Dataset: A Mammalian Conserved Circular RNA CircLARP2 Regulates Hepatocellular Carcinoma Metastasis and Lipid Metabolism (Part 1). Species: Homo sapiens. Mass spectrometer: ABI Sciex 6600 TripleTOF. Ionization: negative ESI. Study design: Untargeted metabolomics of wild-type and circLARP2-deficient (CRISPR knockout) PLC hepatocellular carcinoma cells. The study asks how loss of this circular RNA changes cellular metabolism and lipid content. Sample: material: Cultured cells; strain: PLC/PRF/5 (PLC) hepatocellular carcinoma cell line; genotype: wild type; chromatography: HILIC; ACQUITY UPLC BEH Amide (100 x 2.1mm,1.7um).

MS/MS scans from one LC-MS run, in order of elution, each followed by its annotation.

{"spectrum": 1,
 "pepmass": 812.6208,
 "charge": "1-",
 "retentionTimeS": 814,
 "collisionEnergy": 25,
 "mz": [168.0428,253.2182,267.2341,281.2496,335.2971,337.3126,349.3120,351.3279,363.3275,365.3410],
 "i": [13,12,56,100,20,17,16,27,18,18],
 "annotation": ["C4H11NO4P-","C16H29O2-","C17H31O2-","C18H33O2-","C22H39O2-","C22H41O2-","C23H41O2-","C23H43O2-","C24H43O2-",""]}
Interpretation: Level 3: PE 41:2 | C46H88NO8P | [M-H]-. Sum composition; the individual chains are not resolved.

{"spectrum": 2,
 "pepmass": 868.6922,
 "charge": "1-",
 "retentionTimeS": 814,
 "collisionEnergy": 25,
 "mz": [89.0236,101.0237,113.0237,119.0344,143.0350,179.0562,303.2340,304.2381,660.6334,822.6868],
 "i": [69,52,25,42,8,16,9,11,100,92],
 "annotation": ["","","","","C6H7O4-","C6H11O6-","C20H31O2-","","C43H82NO3-","C49H92NO8-"]}
Interpretation: The ion is C50H94NO10-. Confidence 0.99.

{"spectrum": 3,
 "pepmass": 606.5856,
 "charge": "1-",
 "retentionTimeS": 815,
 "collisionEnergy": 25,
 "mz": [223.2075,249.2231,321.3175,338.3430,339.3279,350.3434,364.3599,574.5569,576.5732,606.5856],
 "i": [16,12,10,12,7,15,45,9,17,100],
 "annotation": ["C15H27O-","C17H29O-","C22H41O-","C22H44NO-","C22H43O2-","C23H44NO-","C24H46NO-","C38H72NO2-","C38H74NO2-","precursor"]}
Interpretation: The ion is C39H76NO3-. Confidence 1.00.

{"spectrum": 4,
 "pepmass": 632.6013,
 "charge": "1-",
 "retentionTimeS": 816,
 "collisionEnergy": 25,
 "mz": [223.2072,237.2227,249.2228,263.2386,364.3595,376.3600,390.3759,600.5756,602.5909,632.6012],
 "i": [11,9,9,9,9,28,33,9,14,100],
 "annotation": ["C15H27O-","C16H29O-","C17H29O-","C18H31O-","C24H46NO-","C25H46NO-","C26H48NO-","C40H74NO2-","C40H76NO2-","precursor"]}
Interpretation: The ion is C41H78NO3-. Confidence 1.00.

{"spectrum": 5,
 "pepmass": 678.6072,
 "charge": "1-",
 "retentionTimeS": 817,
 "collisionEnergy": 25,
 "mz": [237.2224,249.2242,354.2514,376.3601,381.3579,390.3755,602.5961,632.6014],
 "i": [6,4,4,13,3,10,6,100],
 "annotation": ["C16H29O-","","","C25H46NO-","","C26H48NO-","","C41H78NO3-"]}
Interpretation: The ion is C42H80NO5-. Class: Sphingolipids. Confidence 1.00.

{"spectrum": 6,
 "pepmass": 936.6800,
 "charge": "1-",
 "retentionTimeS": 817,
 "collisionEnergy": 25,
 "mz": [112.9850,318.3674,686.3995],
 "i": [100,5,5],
 "annotation": ["C2F3O2-","",""]}
Interpretation: The ion is C51H93F3NO10-. Another ion of the same compound would help confirm this. Confidence 0.93.

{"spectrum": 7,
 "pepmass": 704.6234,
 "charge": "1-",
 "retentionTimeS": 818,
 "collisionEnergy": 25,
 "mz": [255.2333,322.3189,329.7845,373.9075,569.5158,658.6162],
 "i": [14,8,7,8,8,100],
 "annotation": ["C16H31O2-","","","","C35H69O5-","C43H80NO3-"]}
Interpretation: Ion formula probably C44H82NO5-. Confidence 0.82.

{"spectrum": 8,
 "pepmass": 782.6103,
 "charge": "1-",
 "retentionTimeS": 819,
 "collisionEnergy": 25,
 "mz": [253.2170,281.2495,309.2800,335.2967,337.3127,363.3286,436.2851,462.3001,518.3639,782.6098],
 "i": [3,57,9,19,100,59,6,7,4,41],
 "annotation": ["","C18H33O2-","C20H37O2-","C22H39O2-","C22H41O2-","C24H43O2-","C21H43NO6P-","C23H45NO6P-","","precursor"]}
Interpretation: Likely formula C45H86NO7P ([M-H]-, ion C45H85NO7P-). Confidence 0.98.

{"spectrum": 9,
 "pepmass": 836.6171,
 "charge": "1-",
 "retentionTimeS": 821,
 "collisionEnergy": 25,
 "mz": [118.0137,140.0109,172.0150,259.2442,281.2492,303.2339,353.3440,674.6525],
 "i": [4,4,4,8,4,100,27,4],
 "annotation": ["","","","C19H31-","C18H33O2-","C20H31O2-","C23H45O2-",""]}
Interpretation: PE 20:4_23:0, C48H88NO8P, [M-H]-; phosphatidylethanolamine by its class-specific fragments.

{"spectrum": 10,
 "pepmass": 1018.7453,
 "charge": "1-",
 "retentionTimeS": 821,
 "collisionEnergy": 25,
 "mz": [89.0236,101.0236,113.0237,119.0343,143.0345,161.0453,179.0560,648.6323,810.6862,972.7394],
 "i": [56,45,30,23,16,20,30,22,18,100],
 "annotation": ["","","","","C6H7O4-","C6H9O5-","C6H11O6-","C42H82NO3-","C48H92NO8-","C54H102NO13-"]}
Interpretation: The ion is C55H104NO15-. Confidence 0.99.

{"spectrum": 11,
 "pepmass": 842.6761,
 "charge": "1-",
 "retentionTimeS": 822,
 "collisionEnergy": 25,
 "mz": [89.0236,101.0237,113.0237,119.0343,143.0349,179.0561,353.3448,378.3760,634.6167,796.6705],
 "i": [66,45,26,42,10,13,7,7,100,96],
 "annotation": ["","","","","C6H7O4-","C6H11O6-","","C25H48NO-","C41H80NO3-","C47H90NO8-"]}
Interpretation: The ion is C48H92NO10-. Confidence 0.99.

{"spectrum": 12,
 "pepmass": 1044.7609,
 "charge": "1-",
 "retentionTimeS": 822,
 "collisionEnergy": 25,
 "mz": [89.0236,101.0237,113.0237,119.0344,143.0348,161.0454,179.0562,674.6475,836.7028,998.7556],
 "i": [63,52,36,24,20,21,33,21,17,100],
 "annotation": ["","","","C4H7O4-","C6H7O4-","C6H9O5-","C6H11O6-","C44H84NO3-","C50H94NO8-","C56H104NO13-"]}
Interpretation: The ion is C57H106NO15-. Confidence 0.97.

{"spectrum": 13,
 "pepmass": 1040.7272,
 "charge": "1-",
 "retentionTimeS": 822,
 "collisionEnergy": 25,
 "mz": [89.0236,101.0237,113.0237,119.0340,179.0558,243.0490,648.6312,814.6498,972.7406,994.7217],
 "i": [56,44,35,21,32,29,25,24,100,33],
 "annotation": ["","","","","C6H11O6-","C8H12NaO7-","","","C54H102NO13-","C54H101NNaO13-"]}
Interpretation: The ion is C55H103NNaO15-. Another ion of the same compound would help confirm this. Confidence 0.97.

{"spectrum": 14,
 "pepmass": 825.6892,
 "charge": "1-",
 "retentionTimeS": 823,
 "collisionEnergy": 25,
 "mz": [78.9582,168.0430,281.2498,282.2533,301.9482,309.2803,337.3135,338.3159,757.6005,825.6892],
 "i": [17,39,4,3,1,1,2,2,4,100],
 "annotation": ["","C4H11NO4P-","C18H33O2-","","","","","","","precursor"]}
Interpretation: Likely formula C48H95N2O6P ([M-H]-, ion C48H94N2O6P-). Confidence 0.93.

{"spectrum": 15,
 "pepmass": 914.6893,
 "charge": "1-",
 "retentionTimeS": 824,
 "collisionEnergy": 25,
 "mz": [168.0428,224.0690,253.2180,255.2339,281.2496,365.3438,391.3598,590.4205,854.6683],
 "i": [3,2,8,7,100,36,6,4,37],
 "annotation": ["","","C16H29O2-","C16H31O2-","C18H33O2-","C24H45O2-","C26H47O2-","C31H61NO7P-","C49H93NO8P-"]}
Interpretation: Fragments are those of a phosphatidylcholine. Mass fits PC 18:1_24:1, C50H96NO8P, as [M+HCOO]-. Double-bond positions are not determined.

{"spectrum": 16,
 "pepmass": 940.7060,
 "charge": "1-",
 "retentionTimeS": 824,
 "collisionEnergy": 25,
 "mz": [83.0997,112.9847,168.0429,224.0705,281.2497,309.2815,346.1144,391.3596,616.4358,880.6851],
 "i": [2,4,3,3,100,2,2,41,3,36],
 "annotation": ["","","","","C18H33O2-","","","C26H47O2-","","C51H95NO8P-"]}
Interpretation: Level 3: PC 18:1_26:2 | C52H98NO8P | [M+HCOO]-.

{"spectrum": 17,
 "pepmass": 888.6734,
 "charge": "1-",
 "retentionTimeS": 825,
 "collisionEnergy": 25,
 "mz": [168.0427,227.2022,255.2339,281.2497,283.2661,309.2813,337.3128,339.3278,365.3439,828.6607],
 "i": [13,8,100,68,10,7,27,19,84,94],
 "annotation": ["C4H11NO4P-","C14H27O2-","C16H31O2-","C18H33O2-","C18H35O2-","C20H37O2-","C22H41O2-","C22H43O2-","C24H45O2-",""]}
Interpretation: The ion is C49H95NO10P-. Confidence 0.99.

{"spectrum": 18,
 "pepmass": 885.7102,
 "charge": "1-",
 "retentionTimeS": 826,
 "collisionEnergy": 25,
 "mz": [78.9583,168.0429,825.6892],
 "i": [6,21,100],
 "annotation": ["","C4H11NO4P-","C48H94N2O6P-"]}
Interpretation: Level 3: SM 44:2;O2 | C49H97N2O6P | [M+HCOO]-.

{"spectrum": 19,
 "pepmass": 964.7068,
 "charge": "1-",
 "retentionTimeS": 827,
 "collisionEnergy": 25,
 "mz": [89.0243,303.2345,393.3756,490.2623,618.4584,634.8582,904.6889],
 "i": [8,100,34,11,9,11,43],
 "annotation": ["C3H5O3-","C20H31O2-","C26H49O2-","C30H36NO5-","","",""]}
Interpretation: The ion is C55H99NO10P-. Confidence 0.99.

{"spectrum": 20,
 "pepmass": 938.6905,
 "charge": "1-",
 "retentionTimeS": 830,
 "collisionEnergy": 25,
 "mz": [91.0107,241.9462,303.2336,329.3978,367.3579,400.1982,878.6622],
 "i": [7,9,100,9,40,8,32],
 "annotation": ["","","C20H31O2-","","","",""]}
Interpretation: PC 20:4_24:0, C52H96NO8P, [M+HCOO]-; phosphatidylcholine by its class-specific fragments. Chain lengths come from the fragments; sn-positions and double-bond positions are open.
